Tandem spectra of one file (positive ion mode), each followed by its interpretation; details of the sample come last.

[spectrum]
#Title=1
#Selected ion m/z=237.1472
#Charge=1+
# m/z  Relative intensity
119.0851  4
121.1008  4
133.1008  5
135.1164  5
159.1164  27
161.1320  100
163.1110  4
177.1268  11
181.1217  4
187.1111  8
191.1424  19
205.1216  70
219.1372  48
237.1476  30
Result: Composition C14H21O3+; not identified further. tR 14.8 min.
Peak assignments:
237.1476: C14H21O3+ (precursor)
219.1372: C14H19O2+
205.1216: C13H17O2+
191.1424: C13H19O+
187.1111: C13H15O+
177.1268: C12H17O+
163.1110: C11H15O+
161.1320: C12H17+
159.1164: C12H15+
135.1164: C10H15+
133.1008: C10H13+
121.1008: C9H13+

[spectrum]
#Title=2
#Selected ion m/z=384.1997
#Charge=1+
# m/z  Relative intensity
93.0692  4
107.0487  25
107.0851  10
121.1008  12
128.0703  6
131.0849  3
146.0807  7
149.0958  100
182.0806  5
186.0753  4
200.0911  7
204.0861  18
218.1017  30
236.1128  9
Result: Composition C19H30NO7+; not identified further. tR 14.7 min.
Peak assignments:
236.1128: C9H18NO6+
218.1017: C9H16NO5+
204.0861: C8H14NO5+
200.0911: C9H14NO4+
182.0806: C9H12NO3+
149.0958: C10H13O+
146.0807: C6H12NO3+
128.0703: C6H10NO2+
121.1008: C9H13+
107.0851: C8H11+
107.0487: C7H7O+

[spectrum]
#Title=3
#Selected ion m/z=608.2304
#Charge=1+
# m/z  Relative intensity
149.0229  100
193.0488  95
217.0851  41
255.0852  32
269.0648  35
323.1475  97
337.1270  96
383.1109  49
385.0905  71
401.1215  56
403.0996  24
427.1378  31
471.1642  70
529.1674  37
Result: Likely formula C29H34O13 ([M+NH4]+, ion C29H38NO13+). tR 14.6 min.
Peak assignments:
529.1674: C27H29O11+
471.1642: C25H27O9+
427.1378: C23H23O8+
403.0996: C20H19O9+
401.1215: C21H21O8+
385.0905: C20H17O8+
383.1109: C21H19O7+
337.1270: C17H21O7+
323.1475: C17H23O6+
269.0648: C12H13O7+
255.0852: C12H15O6+
217.0851: C13H13O3+
193.0488: C10H9O4+
149.0229: C8H5O3+

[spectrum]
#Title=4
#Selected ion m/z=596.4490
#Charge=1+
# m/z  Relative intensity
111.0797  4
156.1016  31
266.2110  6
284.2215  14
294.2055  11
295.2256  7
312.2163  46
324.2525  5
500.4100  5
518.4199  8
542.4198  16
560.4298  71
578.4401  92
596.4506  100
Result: Composition C34H62NO7+; not identified further. tR 15.1 min.
Peak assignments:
596.4506: C34H62NO7+ (precursor)
578.4401: C34H60NO6+
560.4298: C34H58NO5+
542.4198: C34H56NO4+
518.4199: C32H56NO4+
324.2525: C19H34NO3+
312.2163: C17H30NO4+
295.2256: C18H31O3+
294.2055: C17H28NO3+
284.2215: C16H30NO3+
266.2110: C16H28NO2+
156.1016: C8H14NO2+
111.0797: C7H11O+

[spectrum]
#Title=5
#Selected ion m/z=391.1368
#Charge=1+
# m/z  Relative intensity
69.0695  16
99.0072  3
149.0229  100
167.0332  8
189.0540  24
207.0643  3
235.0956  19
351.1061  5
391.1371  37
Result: Composition C20H23O8+; not identified further. tR 14.5 min.
Peak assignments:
391.1371: C20H23O8+ (precursor)
351.1061: C17H19O8+
235.0956: C13H15O4+
189.0540: C11H9O3+
167.0332: C8H7O4+
149.0229: C8H5O3+
69.0695: C5H9+

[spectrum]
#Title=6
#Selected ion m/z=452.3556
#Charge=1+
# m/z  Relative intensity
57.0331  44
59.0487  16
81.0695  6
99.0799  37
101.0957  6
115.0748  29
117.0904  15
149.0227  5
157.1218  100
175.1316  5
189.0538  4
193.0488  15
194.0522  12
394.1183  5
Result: Likely formula C23H46O7 ([M+NH4]+, ion C23H50NO7+). Likely class: Organooxygen compounds. tR 14.8 min.
Peak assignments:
175.1316: C9H19O3+
157.1218: C9H17O2+
117.0904: C6H13O2+
115.0748: C6H11O2+
101.0957: C6H13O+
99.0799: C6H11O+
81.0695: C6H9+
59.0487: C3H7O+
57.0331: C3H5O+

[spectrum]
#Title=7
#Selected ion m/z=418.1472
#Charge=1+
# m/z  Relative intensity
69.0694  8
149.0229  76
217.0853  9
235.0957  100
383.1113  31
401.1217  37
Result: Likely formula C21H20O8 ([M+NH4]+, ion C21H24NO8+). tR 14.0 min.
Peak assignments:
401.1217: C21H21O8+
383.1113: C21H19O7+
235.0957: C13H15O4+
217.0853: C13H13O3+
149.0229: C8H5O3+
69.0694: C5H9+
Ranked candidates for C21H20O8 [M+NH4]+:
CC(C)(COC(=O)c1ccc(C(=O)O)cc1)COC(=O)c1ccc(C(=O)O)cc1: 0.17
CC(C)(COC(=O)c1ccccc1C(=O)O)COC(=O)c1ccccc1C(=O)O: 0.07
CC(C)(COC(=O)c1cccc(C(=O)O)c1)COC(=O)c1cccc(C(=O)O)c1: 0.07
4-[5-(4-carboxybenzoyl)oxypentoxycarbonyl]benzoic acid, O=C(O)c1ccc(C(=O)OCCCCCOC(=O)c2ccc(C(=O)O)cc2)cc1: 0.04
other: 0.65

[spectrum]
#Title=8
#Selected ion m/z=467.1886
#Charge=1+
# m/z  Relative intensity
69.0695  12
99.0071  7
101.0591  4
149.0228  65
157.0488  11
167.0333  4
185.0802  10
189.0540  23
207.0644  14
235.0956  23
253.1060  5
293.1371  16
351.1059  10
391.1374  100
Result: Composition C23H31O10+; not identified further. tR 14.4 min.
Peak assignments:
391.1374: C20H23O8+
351.1059: C17H19O8+
293.1371: C16H21O5+
253.1060: C13H17O5+
235.0956: C13H15O4+
207.0644: C11H11O4+
189.0540: C11H9O3+
185.0802: C9H13O4+
167.0333: C8H7O4+
157.0488: C7H9O4+
149.0228: C8H5O3+
99.0071: C4H3O3+
69.0695: C5H9+

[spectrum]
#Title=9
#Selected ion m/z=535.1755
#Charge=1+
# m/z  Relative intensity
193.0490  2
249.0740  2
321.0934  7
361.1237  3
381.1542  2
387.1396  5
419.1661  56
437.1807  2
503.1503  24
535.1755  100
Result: Likely formula C24H32O12 ([M+Na]+, ion C24H32NaO12+). tR 14.3 min.
Peak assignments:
535.1755: C24H32NaO12+ (precursor)
503.1503: C23H28NaO11+
419.1661: C20H28NaO8+
387.1396: C19H24NaO7+
361.1237: C17H22NaO7+
321.0934: C14H18NaO7+

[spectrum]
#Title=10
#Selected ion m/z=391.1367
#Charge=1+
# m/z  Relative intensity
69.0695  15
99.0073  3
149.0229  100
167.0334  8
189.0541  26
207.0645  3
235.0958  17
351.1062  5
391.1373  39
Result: Composition C20H23O8+; not identified further. tR 14.5 min.
Peak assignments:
391.1373: C20H23O8+ (precursor)
351.1062: C17H19O8+
235.0958: C13H15O4+
189.0541: C11H9O3+
167.0334: C8H7O4+
149.0229: C8H5O3+
69.0695: C5H9+

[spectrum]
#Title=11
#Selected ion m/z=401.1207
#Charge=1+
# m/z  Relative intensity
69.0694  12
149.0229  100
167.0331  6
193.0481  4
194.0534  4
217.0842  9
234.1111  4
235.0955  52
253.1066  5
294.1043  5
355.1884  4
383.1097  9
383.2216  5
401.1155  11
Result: Likely formula C21H20O8 ([M+H]+, ion C21H21O8+). tR 14.0 min.
Peak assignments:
253.1066: C13H17O5+
235.0955: C13H15O4+
217.0842: C13H13O3+
167.0331: C8H7O4+
149.0229: C8H5O3+
69.0694: C5H9+
Ranked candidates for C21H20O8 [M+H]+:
CC(C)(COC(=O)c1ccc(C(=O)O)cc1)COC(=O)c1ccc(C(=O)O)cc1: 0.19
CC(C)(COC(=O)c1ccccc1C(=O)O)COC(=O)c1ccccc1C(=O)O: 0.12
CC(C)(COC(=O)c1cccc(C(=O)O)c1)COC(=O)c1cccc(C(=O)O)c1: 0.09
4-[5-(4-carboxybenzoyl)oxypentoxycarbonyl]benzoic acid, O=C(O)c1ccc(C(=O)OCCCCCOC(=O)c2ccc(C(=O)O)cc2)cc1: 0.05
other: 0.55

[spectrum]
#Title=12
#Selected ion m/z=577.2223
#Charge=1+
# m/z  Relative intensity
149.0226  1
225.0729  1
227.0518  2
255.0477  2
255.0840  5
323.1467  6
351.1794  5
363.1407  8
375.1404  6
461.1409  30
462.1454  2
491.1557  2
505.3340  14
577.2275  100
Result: No annotation. tR 14.0 min.

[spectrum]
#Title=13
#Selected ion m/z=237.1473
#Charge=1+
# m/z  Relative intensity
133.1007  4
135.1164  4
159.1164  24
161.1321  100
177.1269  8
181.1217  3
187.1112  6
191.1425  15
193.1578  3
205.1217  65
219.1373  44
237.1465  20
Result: Composition C14H21O3+; not identified further. tR 14.9 min.
Peak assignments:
237.1465: C14H21O3+ (precursor)
219.1373: C14H19O2+
205.1217: C13H17O2+
191.1425: C13H19O+
187.1112: C13H15O+
177.1269: C12H17O+
161.1321: C12H17+
159.1164: C12H15+
135.1164: C10H15+
133.1007: C10H13+

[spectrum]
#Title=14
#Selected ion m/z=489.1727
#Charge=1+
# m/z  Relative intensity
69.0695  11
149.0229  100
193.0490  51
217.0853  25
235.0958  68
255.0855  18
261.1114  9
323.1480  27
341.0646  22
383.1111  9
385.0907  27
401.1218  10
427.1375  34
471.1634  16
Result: Composition C25H29O10+; not identified further. tR 14.2 min.
Peak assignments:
471.1634: C25H27O9+
427.1375: C23H23O8+
401.1218: C21H21O8+
385.0907: C20H17O8+
383.1111: C21H19O7+
341.0646: C18H13O7+
323.1480: C17H23O6+
261.1114: C15H17O4+
255.0855: C12H15O6+
235.0958: C13H15O4+
217.0853: C13H13O3+
193.0490: C10H9O4+
149.0229: C8H5O3+
69.0695: C5H9+

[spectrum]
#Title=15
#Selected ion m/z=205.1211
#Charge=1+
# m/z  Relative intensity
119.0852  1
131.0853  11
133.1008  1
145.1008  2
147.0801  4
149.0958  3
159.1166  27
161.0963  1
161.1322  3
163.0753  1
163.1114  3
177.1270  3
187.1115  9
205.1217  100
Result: Composition C13H17O2+; not identified further. tR 14.8 min.
Peak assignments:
205.1217: C13H17O2+ (precursor)
187.1115: C13H15O+
177.1270: C12H17O+
163.1114: C11H15O+
161.1322: C12H17+
161.0963: C11H13O+
159.1166: C12H15+
149.0958: C10H13O+
147.0801: C10H11O+
145.1008: C11H13+
133.1008: C10H13+
131.0853: C10H11+
119.0852: C9H11+

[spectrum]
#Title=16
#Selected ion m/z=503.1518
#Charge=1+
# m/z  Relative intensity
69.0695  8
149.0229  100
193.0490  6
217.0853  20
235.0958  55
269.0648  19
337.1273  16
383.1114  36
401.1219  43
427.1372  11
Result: Composition C25H27O11+; not identified further. tR 14.4 min.
Peak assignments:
427.1372: C23H23O8+
401.1219: C21H21O8+
383.1114: C21H19O7+
337.1273: C17H21O7+
269.0648: C12H13O7+
235.0958: C13H15O4+
217.0853: C13H13O3+
193.0490: C10H9O4+
149.0229: C8H5O3+
69.0695: C5H9+

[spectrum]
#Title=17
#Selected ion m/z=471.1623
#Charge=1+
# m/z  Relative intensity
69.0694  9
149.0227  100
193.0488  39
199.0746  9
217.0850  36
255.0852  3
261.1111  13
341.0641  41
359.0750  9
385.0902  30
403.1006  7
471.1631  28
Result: Tentative composition C25H27O9+. Another ion of the same compound would help confirm this. tR 14.2 min.
Peak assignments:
471.1631: C25H27O9+ (precursor)
403.1006: C20H19O9+
385.0902: C20H17O8+
359.0750: C18H15O8+
341.0641: C18H13O7+
261.1111: C15H17O4+
217.0850: C13H13O3+
199.0746: C13H11O2+
193.0488: C10H9O4+
149.0227: C8H5O3+
69.0694: C5H9+

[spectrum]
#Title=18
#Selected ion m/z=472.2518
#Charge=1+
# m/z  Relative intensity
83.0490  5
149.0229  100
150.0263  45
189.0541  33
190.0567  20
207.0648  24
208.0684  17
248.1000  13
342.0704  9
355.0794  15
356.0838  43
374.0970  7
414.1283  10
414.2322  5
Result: Not annotated. tR 14.7 min.

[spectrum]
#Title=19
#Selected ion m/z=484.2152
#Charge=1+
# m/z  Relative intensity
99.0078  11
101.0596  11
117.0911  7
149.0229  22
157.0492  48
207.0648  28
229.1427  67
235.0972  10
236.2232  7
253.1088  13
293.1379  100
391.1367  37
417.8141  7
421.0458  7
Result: Likely formula C23H30O10 ([M+NH4]+, ion C23H34NO10+). tR 14.6 min.
Peak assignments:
391.1367: C20H23O8+
293.1379: C16H21O5+
253.1088: C16H15NO2+•
229.1427: C12H21O4+
207.0648: C11H11O4+
157.0492: C7H9O4+
149.0229: C8H5O3+
117.0911: C6H13O2+
101.0596: C5H9O2+
99.0078: C4H3O3+

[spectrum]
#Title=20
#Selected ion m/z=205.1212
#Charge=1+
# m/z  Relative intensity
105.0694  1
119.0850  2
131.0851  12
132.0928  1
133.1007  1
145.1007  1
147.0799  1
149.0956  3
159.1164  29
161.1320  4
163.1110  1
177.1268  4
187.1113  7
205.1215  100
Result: Composition C13H17O2+; not identified further. tR 14.8 min.
Peak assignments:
205.1215: C13H17O2+ (precursor)
187.1113: C13H15O+
177.1268: C12H17O+
163.1110: C11H15O+
161.1320: C12H17+
159.1164: C12H15+
149.0956: C10H13O+
147.0799: C10H11O+
145.1007: C11H13+
131.0851: C10H11+
119.0850: C9H11+

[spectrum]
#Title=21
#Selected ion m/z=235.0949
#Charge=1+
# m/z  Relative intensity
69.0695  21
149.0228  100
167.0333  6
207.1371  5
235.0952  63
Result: Composition C13H15O4+; not identified further. tR 14.0 min.
Peak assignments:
235.0952: C13H15O4+ (precursor)
167.0333: C8H7O4+
149.0228: C8H5O3+
69.0695: C5H9+
Ranked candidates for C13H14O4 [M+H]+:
O=C1OCCCCCOC(=O)c2ccccc21: 0.09
4,4-dimethyl-3,5-dihydro-2,6-benzodioxonine-1,7-dione, CC1(C)COC(=O)c2ccccc2C(=O)OC1: 0.05
CC1(C)COC(=O)c2cccc(c2)C(=O)OC1: 0.04
other: 0.82

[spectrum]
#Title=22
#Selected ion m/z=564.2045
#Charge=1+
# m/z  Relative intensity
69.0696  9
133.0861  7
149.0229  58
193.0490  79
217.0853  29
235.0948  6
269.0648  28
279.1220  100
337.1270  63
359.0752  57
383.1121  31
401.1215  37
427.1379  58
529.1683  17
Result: Likely formula C27H30O12 ([M+NH4]+, ion C27H34NO12+). tR 14.5 min.
Peak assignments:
529.1683: C27H29O11+
427.1379: C23H23O8+
401.1215: C21H21O8+
383.1121: C21H19O7+
359.0752: C18H15O8+
337.1270: C17H21O7+
279.1220: C15H19O5+
269.0648: C12H13O7+
235.0948: C13H15O4+
217.0853: C13H13O3+
193.0490: C10H9O4+
149.0229: C8H5O3+
133.0861: C6H13O3+
69.0696: C5H9+

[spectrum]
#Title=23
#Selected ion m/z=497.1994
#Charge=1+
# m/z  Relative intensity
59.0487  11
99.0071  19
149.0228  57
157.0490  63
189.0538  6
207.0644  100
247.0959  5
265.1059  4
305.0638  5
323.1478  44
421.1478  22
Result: Composition C24H33O11+; not identified further. tR 13.9 min.
Peak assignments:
421.1478: C21H25O9+
323.1478: C17H23O6+
305.0638: C15H13O7+
247.0959: C14H15O4+
207.0644: C11H11O4+
189.0538: C11H9O3+
157.0490: C7H9O4+
149.0228: C8H5O3+
99.0071: C4H3O3+
59.0487: C3H7O+

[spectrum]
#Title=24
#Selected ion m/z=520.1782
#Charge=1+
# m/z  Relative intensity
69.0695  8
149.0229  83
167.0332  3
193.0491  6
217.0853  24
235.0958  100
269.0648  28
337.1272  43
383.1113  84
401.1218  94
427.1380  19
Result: Likely formula C25H26O11 ([M+NH4]+, ion C25H30NO11+). tR 14.4 min.
Peak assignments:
427.1380: C23H23O8+
401.1218: C21H21O8+
383.1113: C21H19O7+
337.1272: C17H21O7+
269.0648: C12H13O7+
235.0958: C13H15O4+
217.0853: C13H13O3+
193.0491: C10H9O4+
149.0229: C8H5O3+
69.0695: C5H9+

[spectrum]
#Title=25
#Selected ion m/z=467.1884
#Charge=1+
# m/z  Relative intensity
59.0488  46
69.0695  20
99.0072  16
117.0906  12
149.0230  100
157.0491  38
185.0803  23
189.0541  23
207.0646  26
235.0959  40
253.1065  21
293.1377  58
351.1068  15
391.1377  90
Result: Composition C23H31O10+; not identified further. tR 14.6 min.
Peak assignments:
391.1377: C20H23O8+
351.1068: C17H19O8+
293.1377: C16H21O5+
253.1065: C13H17O5+
235.0959: C13H15O4+
207.0646: C11H11O4+
189.0541: C11H9O3+
185.0803: C9H13O4+
157.0491: C7H9O4+
149.0230: C8H5O3+
117.0906: C6H13O2+
99.0072: C4H3O3+
69.0695: C5H9+
59.0488: C3H7O+

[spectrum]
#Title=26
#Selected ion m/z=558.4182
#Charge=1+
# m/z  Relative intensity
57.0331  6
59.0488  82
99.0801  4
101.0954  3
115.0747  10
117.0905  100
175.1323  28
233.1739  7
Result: Best structure, with high confidence: PPG (9), CC(O)COC(C)COC(C)COC(C)COC(C)COC(C)COC(C)COC(C)COC(C)CO (C27H56O10, [M+NH4]+). Likely class: Organooxygen compounds. tR 14.0 min.
Peak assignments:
233.1739: C12H25O4+
175.1323: C9H19O3+
117.0905: C6H13O2+
115.0747: C6H11O2+
99.0801: C6H11O+
59.0488: C3H7O+
57.0331: C3H5O+
Ranked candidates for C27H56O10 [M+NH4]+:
PPG (9), CC(O)COC(C)COC(C)COC(C)COC(C)COC(C)COC(C)COC(C)COC(C)CO: 0.96
other: 0.04

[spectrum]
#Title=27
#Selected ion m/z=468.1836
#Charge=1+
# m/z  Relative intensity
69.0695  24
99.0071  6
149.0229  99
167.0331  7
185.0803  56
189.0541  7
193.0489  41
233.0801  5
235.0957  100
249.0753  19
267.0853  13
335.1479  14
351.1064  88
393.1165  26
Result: Likely formula C22H26O10 ([M+NH4]+, ion C22H30NO10+). Likely class: Carboxylic acids and derivatives. tR 14.9 min.
Peak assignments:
393.1165: C19H21O9+
351.1064: C17H19O8+
335.1479: C18H23O6+
267.0853: C13H15O6+
249.0753: C13H13O5+
235.0957: C13H15O4+
233.0801: C13H13O4+
193.0489: C10H9O4+
189.0541: C11H9O3+
185.0803: C9H13O4+
167.0331: C8H7O4+
149.0229: C8H5O3+
99.0071: C4H3O3+
69.0695: C5H9+

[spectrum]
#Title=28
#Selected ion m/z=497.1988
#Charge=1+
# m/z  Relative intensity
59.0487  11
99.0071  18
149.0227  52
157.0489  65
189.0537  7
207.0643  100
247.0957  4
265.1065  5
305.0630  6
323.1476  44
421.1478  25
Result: Composition C24H33O11+; not identified further. tR 13.9 min.
Peak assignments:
421.1478: C21H25O9+
323.1476: C17H23O6+
265.1065: C14H17O5+
247.0957: C14H15O4+
207.0643: C11H11O4+
189.0537: C11H9O3+
157.0489: C7H9O4+
149.0227: C8H5O3+
99.0071: C4H3O3+
59.0487: C3H7O+

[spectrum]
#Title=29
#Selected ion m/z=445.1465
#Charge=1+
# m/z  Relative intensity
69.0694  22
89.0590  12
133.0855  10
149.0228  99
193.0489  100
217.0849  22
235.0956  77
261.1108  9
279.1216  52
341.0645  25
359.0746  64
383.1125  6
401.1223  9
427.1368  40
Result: Composition C23H25O9+; not identified further. tR 14.2 min.
Peak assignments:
427.1368: C23H23O8+
401.1223: C21H21O8+
359.0746: C18H15O8+
341.0645: C18H13O7+
279.1216: C15H19O5+
261.1108: C15H17O4+
235.0956: C13H15O4+
217.0849: C13H13O3+
193.0489: C10H9O4+
149.0228: C8H5O3+
133.0855: C6H13O3+
89.0590: C4H9O2+
69.0694: C5H9+

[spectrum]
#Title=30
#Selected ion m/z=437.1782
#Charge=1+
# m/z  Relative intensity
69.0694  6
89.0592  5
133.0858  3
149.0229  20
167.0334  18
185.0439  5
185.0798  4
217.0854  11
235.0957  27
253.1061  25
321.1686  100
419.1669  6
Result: Tentative composition C22H29O9+. tR 14.3 min.
Peak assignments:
321.1686: C18H25O5+
253.1061: C13H17O5+
235.0957: C13H15O4+
217.0854: C13H13O3+
185.0798: C9H13O4+
185.0439: C8H9O5+
167.0334: C8H7O4+
149.0229: C8H5O3+
89.0592: C4H9O2+
69.0694: C5H9+

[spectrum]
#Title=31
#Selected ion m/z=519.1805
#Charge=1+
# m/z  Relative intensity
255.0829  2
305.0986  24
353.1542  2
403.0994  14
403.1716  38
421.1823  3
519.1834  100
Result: Likely formula C24H32O11 ([M+Na]+, ion C24H32NaO11+). Likely class: Carboxylic acids and derivatives. tR 13.9 min.
Peak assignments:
519.1834: C24H32NaO11+ (precursor)
421.1823: C20H30NaO8+
403.1716: C20H28NaO7+
403.0994: C18H20NaO9+
305.0986: C14H18NaO6+
255.0829: C10H16NaO6+

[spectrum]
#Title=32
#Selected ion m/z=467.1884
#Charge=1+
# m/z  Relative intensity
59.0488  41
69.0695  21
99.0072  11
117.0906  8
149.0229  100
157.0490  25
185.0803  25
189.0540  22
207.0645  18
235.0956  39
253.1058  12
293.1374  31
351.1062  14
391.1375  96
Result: Composition C23H31O10+; not identified further. tR 14.5 min.
Peak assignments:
391.1375: C20H23O8+
351.1062: C17H19O8+
293.1374: C16H21O5+
253.1058: C13H17O5+
235.0956: C13H15O4+
207.0645: C11H11O4+
189.0540: C11H9O3+
185.0803: C9H13O4+
157.0490: C7H9O4+
149.0229: C8H5O3+
117.0906: C6H13O2+
99.0072: C4H3O3+
69.0695: C5H9+
59.0488: C3H7O+

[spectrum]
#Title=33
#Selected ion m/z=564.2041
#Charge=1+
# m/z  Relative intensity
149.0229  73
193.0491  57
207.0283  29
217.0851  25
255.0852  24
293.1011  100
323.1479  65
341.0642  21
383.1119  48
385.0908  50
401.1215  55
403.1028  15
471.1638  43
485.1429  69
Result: Likely formula C27H30O12 ([M+NH4]+, ion C27H34NO12+). tR 14.7 min.
Peak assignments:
485.1429: C25H25O10+
471.1638: C25H27O9+
401.1215: C21H21O8+
385.0908: C20H17O8+
383.1119: C21H19O7+
341.0642: C18H13O7+
323.1479: C17H23O6+
293.1011: C15H17O6+
255.0852: C12H15O6+
217.0851: C13H13O3+
207.0283: C10H7O5+
193.0491: C10H9O4+
149.0229: C8H5O3+

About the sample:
Source given for the study: environmental samples
MS platform: LTQ Orbitrap Elite
Preparation in this study: 1 L bulk water filtered (0.2 um), dissolved organic matter extracted by solid phase extraction on PPL (200 mg); LTQ Orbitrap Elite LC-MS.
Run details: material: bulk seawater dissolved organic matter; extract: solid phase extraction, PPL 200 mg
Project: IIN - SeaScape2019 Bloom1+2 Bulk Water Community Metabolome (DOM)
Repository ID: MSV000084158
